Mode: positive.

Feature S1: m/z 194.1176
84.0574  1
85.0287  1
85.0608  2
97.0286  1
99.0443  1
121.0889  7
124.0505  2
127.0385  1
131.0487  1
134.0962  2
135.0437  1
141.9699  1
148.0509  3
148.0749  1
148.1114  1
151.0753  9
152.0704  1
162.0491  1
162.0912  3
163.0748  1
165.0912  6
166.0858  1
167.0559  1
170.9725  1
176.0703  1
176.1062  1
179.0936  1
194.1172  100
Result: Composition C11H16NO2+; not identified further. (p = 0.99). Eluted at 1.1 min.

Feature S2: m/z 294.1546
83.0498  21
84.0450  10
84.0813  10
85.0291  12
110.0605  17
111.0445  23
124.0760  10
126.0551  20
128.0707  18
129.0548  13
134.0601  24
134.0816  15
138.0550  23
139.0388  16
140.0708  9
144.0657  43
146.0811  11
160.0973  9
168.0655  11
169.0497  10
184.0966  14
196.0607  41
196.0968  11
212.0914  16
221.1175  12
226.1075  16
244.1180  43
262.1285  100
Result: Peaks explained: 262.1285 C11H20NO6+, 244.1180 C11H18NO5+, 196.0607 C9H10NO4+, 144.0657 C6H10NO3+, 138.0550 C7H8NO2+, 134.0601 C8H8NO+. C12H24NO7+; most likely C12H23NO7 as [M+H]+. No structure assigned. Class: Organooxygen compounds. (p = 0.97). Eluted at 1.2 min.

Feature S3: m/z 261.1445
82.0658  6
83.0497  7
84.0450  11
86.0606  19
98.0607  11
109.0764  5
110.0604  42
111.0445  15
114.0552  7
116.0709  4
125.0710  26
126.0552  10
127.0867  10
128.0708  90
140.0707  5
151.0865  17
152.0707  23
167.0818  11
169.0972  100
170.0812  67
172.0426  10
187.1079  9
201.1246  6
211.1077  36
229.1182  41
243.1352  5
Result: C11H21N2O5+; most likely C11H20N2O5 as [M+H]+. No structure assigned. (p = 0.98). Eluted at 1.2 min.

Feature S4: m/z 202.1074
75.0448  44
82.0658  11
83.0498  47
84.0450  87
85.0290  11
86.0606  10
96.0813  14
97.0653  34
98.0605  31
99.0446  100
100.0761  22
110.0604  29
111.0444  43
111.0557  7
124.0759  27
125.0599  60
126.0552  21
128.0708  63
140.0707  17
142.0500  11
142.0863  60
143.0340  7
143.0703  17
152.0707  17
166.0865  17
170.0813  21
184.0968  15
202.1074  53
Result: Composition C9H16NO4+; not identified further. (p = 1.00). Eluted at 1.2 min.

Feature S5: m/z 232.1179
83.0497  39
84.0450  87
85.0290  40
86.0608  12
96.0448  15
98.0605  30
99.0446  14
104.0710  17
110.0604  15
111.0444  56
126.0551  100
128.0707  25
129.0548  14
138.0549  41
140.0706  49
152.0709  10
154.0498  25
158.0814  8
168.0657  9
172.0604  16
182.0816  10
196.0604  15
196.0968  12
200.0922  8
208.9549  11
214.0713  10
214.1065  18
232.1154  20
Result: Composition C10H18NO5+; not identified further. (p = 1.00). Eluted at 1.2 min.

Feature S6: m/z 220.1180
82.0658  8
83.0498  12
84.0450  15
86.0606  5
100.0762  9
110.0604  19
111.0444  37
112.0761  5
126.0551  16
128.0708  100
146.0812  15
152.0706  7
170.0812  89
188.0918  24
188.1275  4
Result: Composition C9H18NO5+; not identified further. Class: Organooxygen compounds. (p = 1.00). Eluted at 1.2 min.

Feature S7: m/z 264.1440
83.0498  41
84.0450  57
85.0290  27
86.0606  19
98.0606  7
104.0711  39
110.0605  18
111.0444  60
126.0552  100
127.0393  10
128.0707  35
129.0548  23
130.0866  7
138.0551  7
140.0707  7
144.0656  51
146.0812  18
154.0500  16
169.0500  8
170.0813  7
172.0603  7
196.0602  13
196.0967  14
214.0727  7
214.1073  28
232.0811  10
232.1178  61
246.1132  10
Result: Assigned ions: 232.1178 C10H18NO5+, 126.0552 C6H8NO2+, 111.0444 C6H7O2+. C11H22NO6+; most likely C11H21NO6 as [M+H]+. No structure assigned. Class: Organooxygen compounds. (p = 0.98). Eluted at 1.2 min.

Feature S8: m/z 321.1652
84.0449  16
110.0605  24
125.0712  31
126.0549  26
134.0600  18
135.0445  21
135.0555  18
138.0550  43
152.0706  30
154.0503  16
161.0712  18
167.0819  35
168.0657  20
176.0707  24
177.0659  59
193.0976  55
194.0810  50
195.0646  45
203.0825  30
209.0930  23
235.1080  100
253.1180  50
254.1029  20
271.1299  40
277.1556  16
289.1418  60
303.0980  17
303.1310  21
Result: Main product ions: 235.1080 C12H15N2O3+, 194.0810 C10H12NO3+, 193.0976 C10H13N2O2+, 138.0550 C7H8NO2+. C13H25N2O7+; most likely C13H24N2O7 as [M+H]+. No structure assigned. (p = 0.91). Eluted at 1.2 min.

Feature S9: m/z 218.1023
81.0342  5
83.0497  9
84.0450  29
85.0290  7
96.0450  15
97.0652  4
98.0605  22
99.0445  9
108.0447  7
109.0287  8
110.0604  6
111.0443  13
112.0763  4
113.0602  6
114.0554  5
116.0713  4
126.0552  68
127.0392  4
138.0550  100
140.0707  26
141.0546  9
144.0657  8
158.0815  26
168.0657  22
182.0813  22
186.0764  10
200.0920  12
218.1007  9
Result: Composition C9H16NO5+; not identified further. (p = 1.00). Eluted at 1.3 min.

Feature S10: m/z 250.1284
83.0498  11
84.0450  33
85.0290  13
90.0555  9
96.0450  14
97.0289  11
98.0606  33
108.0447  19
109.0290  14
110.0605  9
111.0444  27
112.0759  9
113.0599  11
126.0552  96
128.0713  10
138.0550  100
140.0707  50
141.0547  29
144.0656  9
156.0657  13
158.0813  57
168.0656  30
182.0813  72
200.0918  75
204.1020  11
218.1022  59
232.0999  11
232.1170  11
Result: Peaks explained: 200.0918 C9H14NO4+, 138.0550 C7H8NO2+, 126.0552 C6H8NO2+. C10H20NO6+; most likely C10H19NO6 as [M+H]+. No structure assigned. Class: Organooxygen compounds. (p = 0.98). Eluted at 1.3 min.

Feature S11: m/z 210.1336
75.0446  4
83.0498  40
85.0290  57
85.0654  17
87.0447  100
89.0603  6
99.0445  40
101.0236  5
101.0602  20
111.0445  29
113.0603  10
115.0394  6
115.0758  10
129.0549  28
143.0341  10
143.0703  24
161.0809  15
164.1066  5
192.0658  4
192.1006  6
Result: Composition C8H20NO5+; not identified further. Class: Organooxygen compounds. (p = 1.00). Eluted at 1.3 min.

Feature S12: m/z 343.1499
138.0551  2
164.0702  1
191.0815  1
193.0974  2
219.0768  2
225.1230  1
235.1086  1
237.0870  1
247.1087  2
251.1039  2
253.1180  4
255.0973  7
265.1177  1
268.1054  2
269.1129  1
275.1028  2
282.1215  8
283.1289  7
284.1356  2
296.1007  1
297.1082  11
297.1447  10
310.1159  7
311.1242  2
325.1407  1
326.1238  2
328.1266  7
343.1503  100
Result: Fragment formulas: 297.1447 C14H21N2O5+, 297.1082 C13H17N2O6+, 283.1289 C13H19N2O5+, 255.0973 C11H15N2O5+. C15H23N2O7+; most likely C15H22N2O7 as [M+H]+. No structure assigned. Class: Carboxylic acids and derivatives. (p = 0.99). Eluted at 1.3 min.

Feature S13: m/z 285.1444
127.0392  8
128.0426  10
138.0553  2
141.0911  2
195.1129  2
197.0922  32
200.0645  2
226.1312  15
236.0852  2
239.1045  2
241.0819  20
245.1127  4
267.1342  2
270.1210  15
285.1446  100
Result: Main product ions: 267.1342 C13H19N2O4+, 241.0819 C10H13N2O5+, 197.0922 C9H13N2O3+, 195.1129 C10H15N2O2+. Tentative: Palythene (C13H20N2O5, [M+H]+), C1(OC)=C(NC=CC)CC(O)(CO)CC1=NCC(=O)O, or a close isomer. Alternative with the same formula: CCC=NC1=C(OC)C(=NCC(=O)O)CC(O)(CO)C1. Class: Organic acids and derivatives > Carboxylic acids and derivatives. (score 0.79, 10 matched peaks). Eluted at 1.3 min.

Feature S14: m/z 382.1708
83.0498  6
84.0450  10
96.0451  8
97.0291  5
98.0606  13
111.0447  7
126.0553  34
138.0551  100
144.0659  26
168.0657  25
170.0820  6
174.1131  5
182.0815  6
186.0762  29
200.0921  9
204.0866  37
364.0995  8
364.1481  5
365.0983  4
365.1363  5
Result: C15H28NO10+; most likely C15H27NO10 as [M+H]+. No structure assigned. Class: Organooxygen compounds. (p = 0.97). Eluted at 1.3 min.

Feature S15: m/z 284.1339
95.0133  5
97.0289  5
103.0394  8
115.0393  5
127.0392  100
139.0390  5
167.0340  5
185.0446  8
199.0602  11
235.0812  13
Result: C10H22NO8+; most likely C10H18O8 as [M+NH4]+. No structure assigned. Class: Organooxygen compounds. (p = 0.99). Eluted at 1.4 min.
Ranked candidates for C10H18O8 [M+NH4]+: COC(=O)C1(OC)CC(O)C(O)C(C(O)CO)O1 (in silico): 0.16; COC1(C(=O)O)CC(O)CC(C(O)C(O)CO)O1: 0.04; other: 0.80

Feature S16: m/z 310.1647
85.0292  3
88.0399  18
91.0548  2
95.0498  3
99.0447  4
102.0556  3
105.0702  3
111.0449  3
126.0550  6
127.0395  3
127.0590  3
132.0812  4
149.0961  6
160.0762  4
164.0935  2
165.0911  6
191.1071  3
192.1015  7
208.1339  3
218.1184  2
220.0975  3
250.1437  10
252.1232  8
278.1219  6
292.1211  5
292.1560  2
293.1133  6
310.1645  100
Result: Tentative composition C16H24NO5+. (p = 0.75). Eluted at 1.4 min.

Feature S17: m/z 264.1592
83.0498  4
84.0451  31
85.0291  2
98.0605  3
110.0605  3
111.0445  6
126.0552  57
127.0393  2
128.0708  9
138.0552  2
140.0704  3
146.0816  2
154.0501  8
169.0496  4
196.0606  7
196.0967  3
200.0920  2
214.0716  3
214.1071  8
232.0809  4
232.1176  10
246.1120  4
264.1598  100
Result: Main product ions: 126.0552 C6H8NO2+, 84.0451 C4H6NO+. Composition C15H22NO3+; not identified further. (p = 0.97). Eluted at 1.4 min.

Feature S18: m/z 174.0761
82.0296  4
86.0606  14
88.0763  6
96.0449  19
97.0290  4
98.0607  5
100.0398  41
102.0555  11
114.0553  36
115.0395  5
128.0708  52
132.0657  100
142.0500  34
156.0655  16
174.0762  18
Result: Fragments: 132.0657 C5H10NO3+, 128.0708 C6H10NO2+. Composition C7H12NO4+; not identified further. (p = 1.00). Eluted at 1.4 min.

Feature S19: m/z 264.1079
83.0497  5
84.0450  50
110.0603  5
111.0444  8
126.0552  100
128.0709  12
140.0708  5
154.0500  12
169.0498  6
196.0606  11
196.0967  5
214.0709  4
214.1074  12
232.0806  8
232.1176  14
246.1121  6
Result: C10H18NO7+; most likely C10H17NO7 as [M+H]+. No structure assigned. (p = 0.90). Eluted at 1.4 min.

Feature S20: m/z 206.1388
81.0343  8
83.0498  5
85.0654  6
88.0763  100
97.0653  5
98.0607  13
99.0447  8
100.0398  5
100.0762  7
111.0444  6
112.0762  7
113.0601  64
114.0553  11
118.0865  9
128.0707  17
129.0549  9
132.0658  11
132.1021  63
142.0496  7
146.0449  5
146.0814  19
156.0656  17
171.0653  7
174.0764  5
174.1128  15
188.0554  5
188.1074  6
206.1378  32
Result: Composition C9H20NO4+; not identified further. (p = 0.98). Eluted at 1.5 min.

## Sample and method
Source given for the study: environmental samples
Mass spectrometer: Q Exactive
Study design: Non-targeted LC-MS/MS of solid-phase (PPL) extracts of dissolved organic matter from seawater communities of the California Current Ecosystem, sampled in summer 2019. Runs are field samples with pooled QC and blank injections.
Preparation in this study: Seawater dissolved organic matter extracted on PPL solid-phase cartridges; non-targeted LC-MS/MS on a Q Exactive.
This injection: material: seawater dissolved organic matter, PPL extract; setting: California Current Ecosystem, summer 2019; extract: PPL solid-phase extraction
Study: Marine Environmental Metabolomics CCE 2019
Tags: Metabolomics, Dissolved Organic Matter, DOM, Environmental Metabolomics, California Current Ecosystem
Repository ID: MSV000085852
